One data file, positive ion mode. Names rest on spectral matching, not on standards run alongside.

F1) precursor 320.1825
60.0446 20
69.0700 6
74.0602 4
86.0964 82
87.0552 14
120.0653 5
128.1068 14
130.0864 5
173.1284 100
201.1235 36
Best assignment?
C13H26N3O6+; most likely C13H25N3O6 as [M+H]+. No structure assigned. Class: Polypeptides. Confidence 1.00. Elutes at 127 s.
Structure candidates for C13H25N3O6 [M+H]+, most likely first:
Ser-Ile-Thr, CCC(C)C(NC(=O)C(N)CO)C(=O)NC(C(=O)O)C(C)O: 43%
Ser-Leu-Thr, CC(C)CC(NC(=O)C(N)CO)C(=O)NC(C(=O)O)C(C)O: 7%
none of these: 50%
Peaks:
60.0446: C2H6NO+
69.0700: C5H9+
74.0602: C3H8NO+
86.0964: C5H12N+
87.0552: C3H7N2O+
120.0653: C4H10NO3+
128.1068: C7H14NO+
130.0864: C6H12NO2+
173.1284: C8H17N2O2+
201.1235: C9H17N2O3+

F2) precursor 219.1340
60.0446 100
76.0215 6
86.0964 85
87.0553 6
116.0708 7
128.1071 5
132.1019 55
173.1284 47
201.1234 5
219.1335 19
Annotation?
[M+H]+, C9H18N2O4, CC(C)CC(NC(=O)C(N)CO)C(=O)O, Serylleucine [level 2] Regioisomers cannot be ruled out by MS2. Elutes at 108 s.
Peaks:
60.0446: C2H6NO+
86.0964: C5H12N+
87.0553: C3H7N2O+
128.1071: C7H14NO+ loss of C2H5NO3
132.1019: C6H14NO2+ loss of C3H5NO2
173.1284: C8H17N2O2+ loss of CH2O2
201.1234: C9H17N2O3+ loss of H2O
219.1335: precursor

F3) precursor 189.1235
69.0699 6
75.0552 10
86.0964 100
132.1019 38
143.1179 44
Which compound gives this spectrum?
C8H17N2O3+; most likely C8H16N2O3 as [M+H]+. No structure assigned. Confidence 0.98. Elutes at 131 s.
Structure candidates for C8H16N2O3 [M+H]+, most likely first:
Gly-Ile, CCC(C)C(NC(=O)CN)C(=O)O: 17%
Gly-Leu, CC(C)CC(NC(=O)CN)C(=O)O: 9%
none of these: 74%
Peaks:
69.0699: C5H9+
75.0552: C2H7N2O+
86.0964: C5H12N+
132.1019: C6H14NO2+ loss of C2H3NO
143.1179: C7H15N2O+ loss of CH2O2

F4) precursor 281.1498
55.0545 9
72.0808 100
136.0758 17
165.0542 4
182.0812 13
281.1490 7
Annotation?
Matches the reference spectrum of Val-Tyr. Formula C14H20N2O4, ion [M+H]+, structure CC(C)C(N)C(=O)NC(Cc1ccc(O)cc1)C(=O)O. Elutes at 132 s.
Peaks:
55.0545: C4H7+
72.0808: C4H10N+ valine immonium
136.0758: C8H10NO+ tyrosine immonium
165.0542: C9H9O3+ (piece *C(Cc1ccc(O)cc1)C(=O)O)
182.0812: C9H12NO3+ (piece *NC(Cc1ccc(O)cc1)C(=O)O)
281.1490: precursor

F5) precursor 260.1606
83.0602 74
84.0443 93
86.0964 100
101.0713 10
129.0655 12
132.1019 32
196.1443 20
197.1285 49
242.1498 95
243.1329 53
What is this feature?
C11H22N3O4+; most likely C11H21N3O4 as [M+H]+. No structure assigned. Class: Carboxylic acids and derivatives. Confidence 0.97. Elutes at 109 s.
Structure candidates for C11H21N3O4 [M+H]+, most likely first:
Gln-Ile, CCC(C)C(NC(=O)C(N)CCC(N)=O)C(=O)O: 10%
Gln-Leu, CC(C)CC(NC(=O)C(N)CCC(N)=O)C(=O)O: 6%
none of these: 84%
Peaks:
83.0602: C4H7N2+
84.0443: C4H6NO+
86.0964: C5H12N+
101.0713: C4H9N2O+
129.0655: C5H9N2O2+
132.1019: C6H14NO2+
196.1443: C10H18N3O+ loss of CH2O2 + H2O
197.1285: C10H17N2O2+ loss of CH5NO2
242.1498: C11H20N3O3+ loss of H2O
243.1329: C11H19N2O4+ loss of NH3

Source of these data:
Organism: Mus musculus
MS platform: Q Exactive
Data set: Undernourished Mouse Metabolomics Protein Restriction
